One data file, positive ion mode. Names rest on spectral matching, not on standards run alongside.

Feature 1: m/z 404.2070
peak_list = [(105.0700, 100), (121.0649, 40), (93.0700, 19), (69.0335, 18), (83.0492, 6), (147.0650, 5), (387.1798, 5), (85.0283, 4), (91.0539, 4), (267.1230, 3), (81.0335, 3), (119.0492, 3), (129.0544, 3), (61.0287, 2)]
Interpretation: Ion C22H30NO6+, likely [M+NH4]+ of C22H26O6; structure open. tR 6.4 min.
Assigned peaks: m/z 387.1798 C22H27O6+ (loss of NH3); m/z 147.0650 C6H11O4+; m/z 121.0649 C8H9O+; m/z 105.0700 C8H9+; m/z 93.0700 C7H9+; m/z 83.0492 C5H7O+; m/z 69.0335 C4H5O+
Structure candidates for C22H26O6 [M+NH4]+, most likely first: Cc1ccc(C2OC3COC(c4ccc(C)cc4)OC3C(C(O)CO)O2)cc1 47%; Cc1ccc(C2OCC(C(O)C(O)C3COC(c4ccc(C)cc4)O3)O2)cc1 9%; Cc1ccccc1C1OC2COC(c3ccccc3C)OC2C(C(O)CO)O1 4%; Cc1ccc(C2OCC(C3OC(c4ccc(C)cc4)OC3C(O)CO)O2)cc1 3%; other 37%

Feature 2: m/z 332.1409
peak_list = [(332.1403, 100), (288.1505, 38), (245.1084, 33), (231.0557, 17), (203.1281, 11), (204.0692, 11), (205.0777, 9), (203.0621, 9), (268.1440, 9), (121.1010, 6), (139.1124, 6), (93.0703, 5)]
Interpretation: Ion C17H19FN3O3+, likely [M+H]+ of C17H18FN3O3; structure open. Class: Quinolines and derivatives. tR 6.4 min.
Assigned peaks: m/z 332.1403 C17H19FN3O3+ precursor; m/z 288.1505 C16H19FN3O+ (loss of CO2); m/z 268.1440 C16H18N3O+ (loss of CHFO2); m/z 231.0557 C12H8FN2O2+; m/z 205.0777 C11H10FN2O+; m/z 203.0621 C11H8FN2O+; m/z 139.1124 C9H15O+; m/z 121.1010 C9H13+

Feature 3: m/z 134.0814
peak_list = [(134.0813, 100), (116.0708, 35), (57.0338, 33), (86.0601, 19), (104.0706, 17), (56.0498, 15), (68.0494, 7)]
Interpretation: Ion C5H12NO3+, likely [M+H]+ of C5H11NO3; structure open. tR 6.4 min.
Assigned peaks: m/z 134.0813 C5H12NO3+ precursor; m/z 116.0708 C5H10NO2+ (loss of H2O); m/z 104.0706 C4H10NO2+ (loss of CH2O); m/z 86.0601 C4H8NO+ (loss of CH4O2); m/z 68.0494 C4H6N+ (loss of CH6O3); m/z 57.0338 C3H5O+ (loss of C2H7NO2); m/z 56.0498 C3H6N+ (loss of C2H6O3)
Structure candidates for C5H11NO3 [M+H]+, most likely first: [4-(hydroxymethyl)-1,3-oxazolidin-4-yl]methanol, OCC1(CO)COCN1 30%; 6-amino-1,3-dioxepan-5-ol, NC1COCOCC1O 5%; other 65%

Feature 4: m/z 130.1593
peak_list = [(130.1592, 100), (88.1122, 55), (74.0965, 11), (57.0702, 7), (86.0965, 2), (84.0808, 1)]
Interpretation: Ion formula C8H20N+; adduct and structure open. Class: Organonitrogen compounds. Possibly formed in the source. tR 6.4 min.
Assigned peaks: m/z 130.1592 C8H20N+ precursor; m/z 88.1122 C5H14N+ (loss of C3H6); m/z 86.0965 C5H12N+ (loss of C3H8); m/z 74.0965 C4H12N+ (loss of C4H8); m/z 57.0702 C4H9+ (loss of C4H11N)

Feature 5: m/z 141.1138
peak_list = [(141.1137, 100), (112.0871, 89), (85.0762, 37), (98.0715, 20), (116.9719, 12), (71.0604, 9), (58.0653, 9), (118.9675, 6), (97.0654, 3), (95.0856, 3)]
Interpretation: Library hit: Methenamine; C6H12N4; [M+H]+; C1N2CN3CN1CN(C2)C3. tR 6.4 min.
Assigned peaks: m/z 141.1137 C6H13N4+ precursor; m/z 112.0871 C5H10N3+ (loss of CH3N); m/z 98.0715 C4H8N3+ (loss of C2H5N); m/z 85.0762 C4H9N2+ (loss of C2H4N2); m/z 71.0604 C3H7N2+ (loss of C3H6N2); m/z 58.0653 C3H8N+ (loss of C3H5N3)

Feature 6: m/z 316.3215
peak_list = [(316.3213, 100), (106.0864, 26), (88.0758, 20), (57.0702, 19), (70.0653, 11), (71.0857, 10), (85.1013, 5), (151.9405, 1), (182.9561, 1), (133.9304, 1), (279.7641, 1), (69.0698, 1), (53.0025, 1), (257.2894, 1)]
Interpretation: Ion formula C19H42NO2+; adduct and structure open. tR 6.4 min.
Assigned peaks: m/z 316.3213 C19H42NO2+ precursor; m/z 85.1013 C6H13+; m/z 71.0857 C5H11+; m/z 57.0702 C4H9+

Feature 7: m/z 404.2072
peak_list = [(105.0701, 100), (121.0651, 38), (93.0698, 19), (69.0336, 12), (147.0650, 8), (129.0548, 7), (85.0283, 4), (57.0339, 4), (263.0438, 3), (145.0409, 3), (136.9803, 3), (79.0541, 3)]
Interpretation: Ion C22H30NO6+, likely [M+NH4]+ of C22H26O6; structure open. tR 6.4 min.
Assigned peaks: m/z 147.0650 C6H11O4+; m/z 129.0548 C6H9O3+; m/z 121.0651 C8H9O+; m/z 105.0701 C8H9+; m/z 93.0698 C7H9+; m/z 85.0283 C4H5O2+; m/z 69.0336 C4H5O+; m/z 57.0339 C3H5O+
Structure candidates for C22H26O6 [M+NH4]+, most likely first: Cc1ccc(C2OC3COC(c4ccc(C)cc4)OC3C(C(O)CO)O2)cc1 47%; Cc1ccc(C2OCC(C(O)C(O)C3COC(c4ccc(C)cc4)O3)O2)cc1 9%; Cc1ccccc1C1OC2COC(c3ccccc3C)OC2C(C(O)CO)O1 4%; Cc1ccc(C2OCC(C3OC(c4ccc(C)cc4)OC3C(O)CO)O2)cc1 3%; other 37%

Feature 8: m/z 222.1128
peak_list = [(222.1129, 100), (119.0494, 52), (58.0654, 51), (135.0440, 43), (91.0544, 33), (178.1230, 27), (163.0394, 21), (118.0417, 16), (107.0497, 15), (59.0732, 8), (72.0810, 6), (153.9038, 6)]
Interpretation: Ion formula C12H16NO3+; adduct and structure open. tR 6.4 min.
Assigned peaks: m/z 222.1129 C12H16NO3+ precursor; m/z 178.1230 C11H16NO+ (loss of CO2); m/z 163.0394 C9H7O3+ (loss of C3H9N); m/z 135.0440 C8H7O2+ (loss of C4H9NO); m/z 119.0494 C8H7O+; m/z 118.0417 C8H6O+•; m/z 107.0497 C7H7O+; m/z 91.0544 C7H7+; m/z 72.0810 C4H10N+; m/z 58.0654 C3H8N+

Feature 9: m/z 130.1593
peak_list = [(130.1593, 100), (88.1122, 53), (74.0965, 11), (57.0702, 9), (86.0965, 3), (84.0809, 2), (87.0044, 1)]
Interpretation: Ion formula C8H20N+; adduct and structure open. Class: Organonitrogen compounds. Possibly formed in the source. tR 6.4 min.
Assigned peaks: m/z 130.1593 C8H20N+ precursor; m/z 88.1122 C5H14N+ (loss of C3H6); m/z 86.0965 C5H12N+ (loss of C3H8); m/z 74.0965 C4H12N+ (loss of C4H8); m/z 57.0702 C4H9+ (loss of C4H11N)

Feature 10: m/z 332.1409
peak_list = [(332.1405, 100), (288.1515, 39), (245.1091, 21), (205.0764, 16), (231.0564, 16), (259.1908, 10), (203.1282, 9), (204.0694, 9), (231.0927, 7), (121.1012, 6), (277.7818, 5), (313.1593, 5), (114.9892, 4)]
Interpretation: Ion C17H19FN3O3+, likely [M+H]+ of C17H18FN3O3; structure open. Class: Quinolines and derivatives. tR 6.4 min.
Assigned peaks: m/z 332.1405 C17H19FN3O3+ precursor; m/z 288.1515 C16H19FN3O+ (loss of CO2); m/z 231.0564 C12H8FN2O2+; m/z 121.1012 C9H13+

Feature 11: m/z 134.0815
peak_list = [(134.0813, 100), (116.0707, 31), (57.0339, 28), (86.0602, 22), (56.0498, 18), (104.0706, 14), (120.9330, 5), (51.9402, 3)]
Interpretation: Ion C5H12NO3+, likely [M+H]+ of C5H11NO3; structure open. tR 6.4 min.
Assigned peaks: m/z 134.0813 C5H12NO3+ precursor; m/z 116.0707 C5H10NO2+ (loss of H2O); m/z 104.0706 C4H10NO2+ (loss of CH2O); m/z 86.0602 C4H8NO+ (loss of CH4O2); m/z 57.0339 C3H5O+ (loss of C2H7NO2); m/z 56.0498 C3H6N+ (loss of C2H6O3)
Structure candidates for C5H11NO3 [M+H]+, most likely first: [4-(hydroxymethyl)-1,3-oxazolidin-4-yl]methanol, OCC1(CO)COCN1 30%; 6-amino-1,3-dioxepan-5-ol, NC1COCOCC1O 5%; other 65%

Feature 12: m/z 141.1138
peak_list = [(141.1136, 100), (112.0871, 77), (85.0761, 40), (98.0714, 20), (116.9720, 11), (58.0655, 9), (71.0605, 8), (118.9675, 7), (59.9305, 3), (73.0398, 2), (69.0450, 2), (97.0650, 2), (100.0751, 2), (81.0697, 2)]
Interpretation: Level 2: Methenamine | C6H12N4 | [M+H]+ | C1N2CN3CN1CN(C2)C3. tR 6.4 min.
Assigned peaks: m/z 141.1136 C6H13N4+ precursor; m/z 112.0871 C5H10N3+ (loss of CH3N); m/z 98.0714 C4H8N3+ (loss of C2H5N); m/z 85.0761 C4H9N2+ (loss of C2H4N2); m/z 71.0605 C3H7N2+ (loss of C3H6N2); m/z 58.0655 C3H8N+ (loss of C3H5N3)

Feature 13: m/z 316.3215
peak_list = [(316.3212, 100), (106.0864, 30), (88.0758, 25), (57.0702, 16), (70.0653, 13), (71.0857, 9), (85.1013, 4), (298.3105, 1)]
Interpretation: Ion formula C19H42NO2+; adduct and structure open. tR 6.5 min.
Assigned peaks: m/z 316.3212 C19H42NO2+ precursor; m/z 85.1013 C6H13+; m/z 71.0857 C5H11+; m/z 57.0702 C4H9+

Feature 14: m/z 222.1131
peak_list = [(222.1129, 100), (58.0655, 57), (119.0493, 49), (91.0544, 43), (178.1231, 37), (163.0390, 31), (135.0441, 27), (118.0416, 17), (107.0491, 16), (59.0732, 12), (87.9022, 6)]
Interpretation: Ion formula C12H16NO3+; adduct and structure open. tR 6.5 min.
Assigned peaks: m/z 222.1129 C12H16NO3+ precursor; m/z 178.1231 C11H16NO+ (loss of CO2); m/z 163.0390 C9H7O3+ (loss of C3H9N); m/z 135.0441 C8H7O2+ (loss of C4H9NO); m/z 119.0493 C8H7O+; m/z 118.0416 C8H6O+•; m/z 107.0491 C7H7O+; m/z 91.0544 C7H7+; m/z 58.0655 C3H8N+

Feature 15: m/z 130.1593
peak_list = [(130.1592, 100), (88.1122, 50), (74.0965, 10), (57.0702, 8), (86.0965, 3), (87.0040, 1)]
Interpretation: Ion formula C8H20N+; adduct and structure open. Class: Organonitrogen compounds. Possibly formed in the source. tR 6.5 min.
Assigned peaks: m/z 130.1592 C8H20N+ precursor; m/z 88.1122 C5H14N+ (loss of C3H6); m/z 86.0965 C5H12N+ (loss of C3H8); m/z 74.0965 C4H12N+ (loss of C4H8); m/z 57.0702 C4H9+ (loss of C4H11N)

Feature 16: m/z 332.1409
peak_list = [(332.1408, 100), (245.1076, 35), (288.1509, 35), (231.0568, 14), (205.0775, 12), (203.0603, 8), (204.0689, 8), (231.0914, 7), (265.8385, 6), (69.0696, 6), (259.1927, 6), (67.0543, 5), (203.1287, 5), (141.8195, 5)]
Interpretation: Ion C17H19FN3O3+, likely [M+H]+ of C17H18FN3O3; structure open. Class: Quinolines and derivatives. tR 6.5 min.
Assigned peaks: m/z 332.1408 C17H19FN3O3+ precursor; m/z 288.1509 C16H19FN3O+ (loss of CO2); m/z 231.0914 C16H11N2+; m/z 231.0568 C12H8FN2O2+; m/z 69.0696 C5H9+; m/z 67.0543 C5H7+

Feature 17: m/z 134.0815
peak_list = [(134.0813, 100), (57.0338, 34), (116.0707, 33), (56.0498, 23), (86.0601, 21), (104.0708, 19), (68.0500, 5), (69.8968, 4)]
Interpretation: Ion C5H12NO3+, likely [M+H]+ of C5H11NO3; structure open. tR 6.5 min.
Assigned peaks: m/z 134.0813 C5H12NO3+ precursor; m/z 116.0707 C5H10NO2+ (loss of H2O); m/z 104.0708 C4H10NO2+ (loss of CH2O); m/z 86.0601 C4H8NO+ (loss of CH4O2); m/z 68.0500 C4H6N+ (loss of CH6O3); m/z 57.0338 C3H5O+ (loss of C2H7NO2); m/z 56.0498 C3H6N+ (loss of C2H6O3)
Structure candidates for C5H11NO3 [M+H]+, most likely first: [4-(hydroxymethyl)-1,3-oxazolidin-4-yl]methanol, OCC1(CO)COCN1 30%; 6-amino-1,3-dioxepan-5-ol, NC1COCOCC1O 5%; other 65%

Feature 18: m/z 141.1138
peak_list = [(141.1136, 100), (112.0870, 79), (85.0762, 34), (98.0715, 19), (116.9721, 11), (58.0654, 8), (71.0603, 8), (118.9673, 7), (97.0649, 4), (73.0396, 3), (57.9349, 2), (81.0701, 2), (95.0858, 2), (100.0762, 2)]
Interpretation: Neutral formula C6H12N4 ([M+H]+); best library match Methenamine, SMILES N12CN3CN(C1)CN(C3)C2. tR 6.5 min.
Assigned peaks: m/z 141.1136 C6H13N4+ precursor; m/z 112.0870 C5H10N3+ (loss of CH3N); m/z 98.0715 C4H8N3+ (loss of C2H5N); m/z 85.0762 C4H9N2+ (loss of C2H4N2); m/z 71.0603 C3H7N2+ (loss of C3H6N2); m/z 58.0654 C3H8N+ (loss of C3H5N3)

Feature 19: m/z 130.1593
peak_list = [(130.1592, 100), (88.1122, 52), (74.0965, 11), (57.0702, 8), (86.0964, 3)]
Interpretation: Ion formula C8H20N+; adduct and structure open. Possibly formed in the source. tR 6.5 min.
Assigned peaks: m/z 130.1592 C8H20N+ precursor; m/z 88.1122 C5H14N+ (loss of C3H6); m/z 86.0964 C5H12N+ (loss of C3H8); m/z 74.0965 C4H12N+ (loss of C4H8); m/z 57.0702 C4H9+ (loss of C4H11N)

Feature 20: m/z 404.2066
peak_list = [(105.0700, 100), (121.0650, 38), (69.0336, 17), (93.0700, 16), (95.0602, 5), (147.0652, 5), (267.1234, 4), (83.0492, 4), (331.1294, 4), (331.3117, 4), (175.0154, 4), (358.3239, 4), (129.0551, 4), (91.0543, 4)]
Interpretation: Ion C22H30NO6+, likely [M+NH4]+ of C22H26O6; structure open. tR 6.5 min.
Assigned peaks: m/z 267.1234 C14H19O5+; m/z 147.0652 C6H11O4+; m/z 121.0650 C8H9O+; m/z 105.0700 C8H9+; m/z 93.0700 C7H9+; m/z 83.0492 C5H7O+; m/z 69.0336 C4H5O+
Structure candidates for C22H26O6 [M+NH4]+, most likely first: Cc1ccc(C2OC3COC(c4ccc(C)cc4)OC3C(C(O)CO)O2)cc1 47%; Cc1ccc(C2OCC(C(O)C(O)C3COC(c4ccc(C)cc4)O3)O2)cc1 9%; Cc1ccccc1C1OC2COC(c3ccccc3C)OC2C(C(O)CO)O1 4%; Cc1ccc(C2OCC(C3OC(c4ccc(C)cc4)OC3C(O)CO)O2)cc1 3%; other 37%

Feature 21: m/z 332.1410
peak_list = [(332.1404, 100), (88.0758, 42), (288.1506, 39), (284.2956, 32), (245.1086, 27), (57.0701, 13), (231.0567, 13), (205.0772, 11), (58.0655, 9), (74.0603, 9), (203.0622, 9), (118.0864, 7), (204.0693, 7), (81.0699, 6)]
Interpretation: Ion C17H19FN3O3+, likely [M+H]+ of C17H18FN3O3; structure open. tR 6.5 min.
Assigned peaks: m/z 332.1404 C17H19FN3O3+ precursor; m/z 288.1506 C16H19FN3O+ (loss of CO2); m/z 231.0567 C12H8FN2O2+; m/z 203.0622 C11H8FN2O+; m/z 118.0864 C5H12NO2+; m/z 88.0758 C4H10NO+; m/z 81.0699 C6H9+; m/z 74.0603 C3H8NO+; m/z 58.0655 C3H8N+; m/z 57.0701 C4H9+

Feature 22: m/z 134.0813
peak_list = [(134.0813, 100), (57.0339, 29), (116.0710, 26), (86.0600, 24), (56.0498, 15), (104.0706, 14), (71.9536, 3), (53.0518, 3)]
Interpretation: Ion C5H12NO3+, likely [M+H]+ of C5H11NO3; structure open. tR 6.6 min.
Assigned peaks: m/z 134.0813 C5H12NO3+ precursor; m/z 116.0710 C5H10NO2+ (loss of H2O); m/z 104.0706 C4H10NO2+ (loss of CH2O); m/z 86.0600 C4H8NO+ (loss of CH4O2); m/z 57.0339 C3H5O+ (loss of C2H7NO2); m/z 56.0498 C3H6N+ (loss of C2H6O3)
Structure candidates for C5H11NO3 [M+H]+, most likely first: [4-(hydroxymethyl)-1,3-oxazolidin-4-yl]methanol, OCC1(CO)COCN1 30%; 6-amino-1,3-dioxepan-5-ol, NC1COCOCC1O 5%; other 65%

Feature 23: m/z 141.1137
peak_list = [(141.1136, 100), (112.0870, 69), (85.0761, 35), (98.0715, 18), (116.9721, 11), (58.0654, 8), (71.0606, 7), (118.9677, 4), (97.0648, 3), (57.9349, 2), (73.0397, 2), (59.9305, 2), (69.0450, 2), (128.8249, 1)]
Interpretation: Neutral formula C6H12N4 ([M+H]+); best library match Methenamine, SMILES C1N2CN3CN1CN(C2)C3. tR 6.6 min.
Assigned peaks: m/z 141.1136 C6H13N4+ precursor; m/z 112.0870 C5H10N3+ (loss of CH3N); m/z 98.0715 C4H8N3+ (loss of C2H5N); m/z 85.0761 C4H9N2+ (loss of C2H4N2); m/z 71.0606 C3H7N2+ (loss of C3H6N2); m/z 58.0654 C3H8N+ (loss of C3H5N3)

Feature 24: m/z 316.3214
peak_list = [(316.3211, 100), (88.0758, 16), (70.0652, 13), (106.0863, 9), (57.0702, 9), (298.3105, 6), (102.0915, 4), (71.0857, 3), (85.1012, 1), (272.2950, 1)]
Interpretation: Ion formula C19H42NO2+; adduct and structure open. tR 6.6 min.
Assigned peaks: m/z 316.3211 C19H42NO2+ precursor; m/z 298.3105 C19H40NO+ (loss of H2O); m/z 272.2950 C17H38NO+ (loss of C2H4O); m/z 85.1012 C6H13+; m/z 71.0857 C5H11+; m/z 57.0702 C4H9+

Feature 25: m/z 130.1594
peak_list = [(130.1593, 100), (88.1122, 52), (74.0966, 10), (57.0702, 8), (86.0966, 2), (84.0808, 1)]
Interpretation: Ion formula C8H20N+; adduct and structure open. Class: Organonitrogen compounds. Possibly formed in the source. tR 6.6 min.
Assigned peaks: m/z 130.1593 C8H20N+ precursor; m/z 88.1122 C5H14N+ (loss of C3H6); m/z 86.0966 C5H12N+ (loss of C3H8); m/z 74.0966 C4H12N+ (loss of C4H8); m/z 57.0702 C4H9+ (loss of C4H11N)

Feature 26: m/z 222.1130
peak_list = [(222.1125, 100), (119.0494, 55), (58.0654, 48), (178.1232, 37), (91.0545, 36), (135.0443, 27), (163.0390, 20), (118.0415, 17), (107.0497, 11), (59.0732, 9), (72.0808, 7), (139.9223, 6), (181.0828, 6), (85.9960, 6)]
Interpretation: Ion formula C12H16NO3+; adduct and structure open. tR 6.6 min.
Assigned peaks: m/z 222.1125 C12H16NO3+ precursor; m/z 178.1232 C11H16NO+ (loss of CO2); m/z 163.0390 C9H7O3+ (loss of C3H9N); m/z 135.0443 C8H7O2+ (loss of C4H9NO); m/z 119.0494 C8H7O+; m/z 118.0415 C8H6O+•; m/z 107.0497 C7H7O+; m/z 91.0545 C7H7+; m/z 72.0808 C4H10N+; m/z 58.0654 C3H8N+

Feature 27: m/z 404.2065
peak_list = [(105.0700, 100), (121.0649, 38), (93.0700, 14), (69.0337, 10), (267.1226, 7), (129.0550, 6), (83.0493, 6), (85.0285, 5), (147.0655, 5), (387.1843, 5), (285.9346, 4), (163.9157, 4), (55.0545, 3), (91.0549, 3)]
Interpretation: Ion C22H30NO6+, likely [M+NH4]+ of C22H26O6; structure open. tR 6.6 min.
Assigned peaks: m/z 267.1226 C14H19O5+; m/z 147.0655 C6H11O4+; m/z 129.0550 C6H9O3+; m/z 121.0649 C8H9O+; m/z 105.0700 C8H9+; m/z 93.0700 C7H9+; m/z 85.0285 C4H5O2+; m/z 83.0493 C5H7O+; m/z 69.0337 C4H5O+
Structure candidates for C22H26O6 [M+NH4]+, most likely first: Cc1ccc(C2OC3COC(c4ccc(C)cc4)OC3C(C(O)CO)O2)cc1 47%; Cc1ccc(C2OCC(C(O)C(O)C3COC(c4ccc(C)cc4)O3)O2)cc1 9%; Cc1ccccc1C1OC2COC(c3ccccc3C)OC2C(C(O)CO)O1 4%; Cc1ccc(C2OCC(C3OC(c4ccc(C)cc4)OC3C(O)CO)O2)cc1 3%; other 37%

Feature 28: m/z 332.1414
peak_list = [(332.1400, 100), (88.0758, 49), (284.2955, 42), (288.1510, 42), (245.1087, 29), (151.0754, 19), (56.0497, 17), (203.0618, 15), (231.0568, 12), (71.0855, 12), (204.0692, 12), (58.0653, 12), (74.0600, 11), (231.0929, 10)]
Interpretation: Ion C17H19FN3O3+, likely [M+H]+ of C17H18FN3O3; structure open. Class: Quinolines and derivatives. tR 6.6 min.
Assigned peaks: m/z 332.1400 C17H19FN3O3+ precursor; m/z 288.1510 C16H19FN3O+ (loss of CO2); m/z 231.0568 C12H8FN2O2+; m/z 203.0618 C11H8FN2O+; m/z 151.0754 C9H11O2+; m/z 88.0758 C4H10NO+; m/z 74.0600 C3H8NO+; m/z 71.0855 C5H11+; m/z 58.0653 C3H8N+; m/z 56.0497 C3H6N+

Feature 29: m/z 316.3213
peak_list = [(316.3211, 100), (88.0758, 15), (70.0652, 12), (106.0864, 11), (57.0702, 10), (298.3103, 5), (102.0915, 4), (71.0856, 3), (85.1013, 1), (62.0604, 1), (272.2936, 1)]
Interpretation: Ion formula C19H42NO2+; adduct and structure open. tR 6.6 min.
Assigned peaks: m/z 316.3211 C19H42NO2+ precursor; m/z 298.3103 C19H40NO+ (loss of H2O); m/z 85.1013 C6H13+; m/z 71.0856 C5H11+; m/z 57.0702 C4H9+

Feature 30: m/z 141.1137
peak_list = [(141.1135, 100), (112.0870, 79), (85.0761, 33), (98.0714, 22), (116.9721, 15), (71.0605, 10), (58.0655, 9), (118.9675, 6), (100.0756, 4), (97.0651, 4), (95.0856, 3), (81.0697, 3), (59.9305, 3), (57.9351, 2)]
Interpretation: [M+H]+, C6H12N4, C1N2CN3CN1CN(C2)C3, Methenamine [level 2]. tR 6.6 min.
Assigned peaks: m/z 141.1135 C6H13N4+ precursor; m/z 112.0870 C5H10N3+ (loss of CH3N); m/z 98.0714 C4H8N3+ (loss of C2H5N); m/z 85.0761 C4H9N2+ (loss of C2H4N2); m/z 71.0605 C3H7N2+ (loss of C3H6N2); m/z 58.0655 C3H8N+ (loss of C3H5N3)

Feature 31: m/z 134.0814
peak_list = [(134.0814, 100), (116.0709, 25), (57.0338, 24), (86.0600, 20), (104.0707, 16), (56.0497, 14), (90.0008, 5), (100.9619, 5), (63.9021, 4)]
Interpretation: Ion C5H12NO3+, likely [M+H]+ of C5H11NO3; structure open. tR 6.6 min.
Assigned peaks: m/z 134.0814 C5H12NO3+ precursor; m/z 116.0709 C5H10NO2+ (loss of H2O); m/z 104.0707 C4H10NO2+ (loss of CH2O); m/z 86.0600 C4H8NO+ (loss of CH4O2); m/z 57.0338 C3H5O+ (loss of C2H7NO2); m/z 56.0497 C3H6N+ (loss of C2H6O3)
Structure candidates for C5H11NO3 [M+H]+, most likely first: [4-(hydroxymethyl)-1,3-oxazolidin-4-yl]methanol, OCC1(CO)COCN1 30%; 6-amino-1,3-dioxepan-5-ol, NC1COCOCC1O 5%; other 65%

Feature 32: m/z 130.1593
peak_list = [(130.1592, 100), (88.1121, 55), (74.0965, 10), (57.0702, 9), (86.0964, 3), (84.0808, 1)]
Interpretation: Ion formula C8H20N+; adduct and structure open. Class: Organonitrogen compounds. Possibly formed in the source. tR 6.6 min.
Assigned peaks: m/z 130.1592 C8H20N+ precursor; m/z 88.1121 C5H14N+ (loss of C3H6); m/z 86.0964 C5H12N+ (loss of C3H8); m/z 74.0965 C4H12N+ (loss of C4H8); m/z 57.0702 C4H9+ (loss of C4H11N)

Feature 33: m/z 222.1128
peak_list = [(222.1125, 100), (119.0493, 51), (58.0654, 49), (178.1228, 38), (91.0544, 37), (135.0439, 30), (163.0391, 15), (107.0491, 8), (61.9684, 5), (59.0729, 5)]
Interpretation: Ion formula C12H16NO3+; adduct and structure open. tR 6.6 min.
Assigned peaks: m/z 222.1125 C12H16NO3+ precursor; m/z 178.1228 C11H16NO+ (loss of CO2); m/z 163.0391 C9H7O3+ (loss of C3H9N); m/z 135.0439 C8H7O2+ (loss of C4H9NO); m/z 119.0493 C8H7O+; m/z 107.0491 C7H7O+; m/z 91.0544 C7H7+; m/z 58.0654 C3H8N+

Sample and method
Source: Mus musculus
Mass spectrometer: Q Exactive
Strain: C57BL/6J
Material: feces
Method: Q Exactive
Title: Hyperglycemic Gut Antibiotic Resilience
MassIVE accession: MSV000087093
